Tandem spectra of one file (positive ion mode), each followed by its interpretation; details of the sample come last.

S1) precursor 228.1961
strong (>30%): 95.086 [C7H11+] 175.148 [C13H19+ (2 H2O + NH3 lost)] 109.101 [C8H13+] 81.070 [C6H9+] 83.086 [C6H11+] 97.101 [C7H13+] 193.159 [C13H21O+ (H2O + NH3 lost)]
medium (5-30%): 133.101 [C10H13+ (C3H13NO2 lost)] 119.086 [C9H11+] 228.196 [C13H26NO2+ (precursor)] 147.117 [C11H15+ (C2H11NO2 lost)] 93.070 [C7H9+] 185.103 211.170 [C13H23O2+ (NH3 lost)] 151.148 [C11H19+ (C2H7NO2 lost)] 137.096 111.081 [C7H11O+] 149.133 [C11H17+ (C2H9NO2 lost)] 121.101 [C9H13+] 135.117 [C10H15+ (C3H11NO2 lost)] 123.117 [C9H15+] 97.065 [C6H9O+] 105.070 [C8H9+] 123.081 [C8H11O+] 107.086 [C8H11+] 85.065 [C5H9O+]
weak (<5%): 91.055 [C7H7+] 79.055 115.076 129.091 99.081 151.112 184.100 111.117 165.165 210.186
ID: The ion is C13H26NO2+. Class: Fatty Acyls. (p = 1.00). RT = 250 s

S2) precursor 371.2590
strong (>30%): 353.248 [C24H33O2+ (H2O lost)] 371.259 [C24H35O3+ (precursor)]
medium (5-30%): 335.239 197.133 [C15H17+] 211.149 [C16H19+] 159.117 [C12H15+] 157.101 [C12H13+] 252.188 225.164 [C17H21+] 95.086 [C7H11+] 145.101 [C11H13+] 317.227 [C24H29+ (3 H2O lost)] 173.133 185.133 [C14H17+] 105.070 [C8H9+] 121.101 [C9H13+] 119.085 [C9H11+] 229.159 [C16H21O+] 97.065 245.153 [C16H21O2+] 237.165 81.070 [C6H9+] 101.060 311.198 253.159 255.174 143.086 [C11H11+]
weak (<5%): 207.138 [C13H19O2+] 199.150 253.194 271.170 [C18H23O2+] 285.186 311.039 123.080 243.174 [C17H23O+] 155.085 [C12H11+]
ID: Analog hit: Hyodeoxycholic acid | CC(CCC(=O)O)C1CCC2C3CC(O)C4CC(O)CCC4(C)C3CCC12C | [M+H-H2O]+ | delta -4.0313 | -H4. 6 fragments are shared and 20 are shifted. That gives C24H35O3+. The scaffold is a hypothesis. RT = 256 s

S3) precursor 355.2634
strong (>30%): 355.264 [C24H35O2+ (precursor)]
medium (5-30%): 159.117 [C12H15+] 213.164 [C16H21+] 145.101 [C11H13+] 147.117 [C11H15+] 133.101 [C10H13+] 95.086 [C7H11+] 107.086 [C8H11+] 81.070 [C6H9+] 105.070 [C8H9+] 161.133 [C12H17+] 109.101 [C8H13+] 199.149 [C15H19+] 121.101 [C9H13+] 135.117 [C10H15+] 171.117 [C13H15+] 319.244 131.086 [C10H11+] 119.086 [C9H11+] 337.255 245.154 [C16H21O2+] 173.133 [C13H17+] 227.180 [C17H23+] 227.144 [C16H19O+] 93.070 [C7H9+] 185.133 [C14H17+] 247.171 [C16H23O2+] 157.101 [C12H13+]
weak (<5%): 187.148 [C14H19+] 337.178 209.133 [C16H17+] 273.185 [C18H25O2+ (C6H10 lost)] 91.054 [C7H7+] 223.168 201.163 229.161
ID: The ion is C24H35O2+. Class: Steroids and steroid derivatives. (p = 1.00). RT = 262 s

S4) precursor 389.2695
strong (>30%): 371.258 [C24H35O3+ (H2O lost)] 389.270 [C24H37O4+ (precursor)] 353.248 [C24H33O2+ (2 H2O lost)]
medium (5-30%): 335.237 [C24H31O+ (3 H2O lost)] 175.112 [C12H15O+] 157.101 [C12H13+] 135.117 [C10H15+] 95.086 [C7H11+] 145.102 [C11H13+] 147.117 [C11H15+] 159.117 [C12H15+] 81.070 [C6H9+] 107.086 [C8H11+] 343.264 [C23H35O2+ (CH2O2 lost)] 177.127 [C12H17O+] 121.101 [C9H13+] 133.101 [C10H13+] 171.117 [C13H15+] 195.138 [C12H19O2+] 211.149 [C16H19+] 131.086 [C10H11+] 119.086 [C9H11+] 161.133 [C12H17+] 93.070 [C7H9+] 197.133 [C15H17+] 105.070 [C8H9+] 229.160 [C16H21O+] 185.133 [C14H17+] 163.112 [C11H15O+] 173.133 [C13H17+] 109.101 [C8H13+] 317.226 [C24H29+ (H8O4 lost)] 225.164 [C17H21+]
weak (<5%): 183.117 [C14H15+] 149.133 [C11H17+] 189.127 [C13H17O+]
ID: The ion is C24H37O4+. Class: Steroids and steroid derivatives. (p = 1.00). RT = 262 s

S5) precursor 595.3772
strong (>30%): 188.071 [C11H10NO2+] 205.097 [C11H13N2O2+]
medium (5-30%): 159.092 [C10H11N2+] 559.356 [C35H47N2O4+ (2 H2O lost)] 146.060 [C9H8NO+] 541.343 [C35H45N2O3+ (3 H2O lost)] 337.253 [C24H33O+]
weak (<5%): 130.066 513.347 319.243 132.081 349.964 415.870 173.908
ID: Likely formula C35H50N2O6 ([M+H]+, ion C35H51N2O6+). Class: Steroids and steroid derivatives. (p = 1.00). RT = 265 s

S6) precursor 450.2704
strong (>30%): 215.128 [C11H19O4+] 143.070 [C7H11O3+] 111.044 [C6H7O2+] 161.081 [C7H13O4+] 201.112 [C10H17O4+] 129.055 [C6H9O3+]
medium (5-30%): 101.060 [C5H9O2+] 183.102 [C10H15O3+] 115.076 [C6H11O2+] 361.186 [C17H29O8+ (C4H11NO lost)] 147.065 [C6H11O4+] 83.049 [C5H7O+]
weak (<5%): 233.139 [C11H21O5+] 329.160 97.065 325.164 311.150 401.220 343.176 273.169
ID: Likely formula C21H36O9 ([M+NH4]+, ion C21H40NO9+). (p = 0.98). RT = 267 s

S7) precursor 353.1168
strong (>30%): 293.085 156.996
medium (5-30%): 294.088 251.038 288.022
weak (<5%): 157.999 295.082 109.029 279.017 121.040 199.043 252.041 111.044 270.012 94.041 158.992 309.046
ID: Unassigned. RT = 267 s

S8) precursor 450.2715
strong (>30%): 215.128 [C11H19O4+] 143.070 [C7H11O3+] 111.044 [C6H7O2+] 161.081 [C7H13O4+] 415.321 129.055 [C6H9O3+] 201.112 [C10H17O4+]
medium (5-30%): 101.060 [C5H9O2+] 115.076 [C6H11O2+] 183.102 [C10H15O3+] 361.186 [C17H29O8+ (C4H11NO lost)] 147.065 [C6H11O4+] 415.237 213.113 [C11H17O4+] 329.160 161.133 [C12H17+] 107.086 [C8H11+] 83.049 [C5H7O+] 397.312 175.149 [C13H19+] 233.140
weak (<5%): 81.070 [C6H9+] 243.212 [C18H27+] 147.117 [C11H15+] 95.086 [C7H11+] 201.164 [C15H21+] 215.181 [C16H23+] 135.117 149.133 203.181 90.977 83.086 305.212 189.164 109.102 93.070
ID: Likely formula C21H36O9 ([M+NH4]+, ion C21H40NO9+). (p = 0.95). RT = 270 s

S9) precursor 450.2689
strong (>30%): 215.128 [C11H19O4+] 143.070 [C7H11O3+] 111.044 [C6H7O2+] 415.321 161.081 [C7H13O4+] 201.113 [C10H17O4+]
medium (5-30%): 129.055 [C6H9O3+] 115.076 [C6H11O2+] 183.102 [C10H15O3+] 101.060 [C5H9O2+] 213.113 [C11H17O4+] 361.187 [C17H29O8+ (C4H11NO lost)] 415.237 147.066 [C6H11O4+] 397.309 95.086 [C7H11+] 161.133 [C12H17+] 175.148 [C13H19+] 83.049 [C5H7O+] 215.180 [C16H23+] 189.164 [C14H21+] 83.086 [C6H11+] 135.117 [C10H15+] 203.180 [C15H23+] 231.123 [C11H19O5+] 233.139 [C11H21O5+] 201.164 [C15H21+] 81.070 [C6H9+] 149.133 [C11H17+] 163.148 [C12H19+]
weak (<5%): 121.102 [C9H13+] 229.196 [C17H25+] 159.117 [C12H15+] 107.086 [C8H11+] 243.211 [C18H27+] 109.101 [C8H13+]
ID: Likely formula C21H36O9 ([M+NH4]+, ion C21H40NO9+). (p = 0.94). RT = 271 s

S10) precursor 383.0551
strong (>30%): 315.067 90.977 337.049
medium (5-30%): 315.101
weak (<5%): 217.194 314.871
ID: Not annotated. RT = 271 s

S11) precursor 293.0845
strong (>30%): 156.996 [C6H5O3S+ (*S(=O)(=O)c1ccc(O)cc1)] 293.085 [C15H17O4S+ (precursor)]
medium (5-30%): 251.038 [C12H11O4S+ (C3H6 lost)] 121.040 109.029 [C6H5O2+] 111.044 [C6H7O2+]
weak (<5%): 199.043 94.041 93.034
ID: [M+H]+ of C15H16O4S: 4-((4-Isopropoxyphenyl)sulfonyl)phenol, CC(C)Oc1ccc(S(=O)(=O)c2ccc(O)cc2)cc1. Class: Benzene and substituted derivatives. (p = 0.91). RT = 271 s.
Chance of each structure for C15H16O4S [M+H]+: 91% 4-((4-Isopropoxyphenyl)sulfonyl)phenol, CC(C)Oc1ccc(S(=O)(=O)c2ccc(O)cc2)cc1; 9% other

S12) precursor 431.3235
strong (>30%): 143.118 [C7H15N2O+] 203.176 [C10H23N2O2+] 311.208
medium (5-30%): 371.266 [C18H35N4O4+ (C3H8O lost)] 100.112 [C6H14N+] 345.287 [C17H37N4O3+ (C4H6O2 lost)] 117.139 [C6H17N2+] 285.229 [C14H29N4O2+] 431.324 [C21H43N4O5+ (precursor)]
weak (<5%): 161.129 [C7H17N2O2+] 126.092 [C7H12NO+] 83.086 98.097
ID: Likely formula C21H42N4O5 ([M+H]+, ion C21H43N4O5+). (p = 0.99). RT = 274 s

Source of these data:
Sample origin: Mus musculus
Acquired on: Q Exactive
Material: feces
Project: IHCair BSH mouse fecal QE
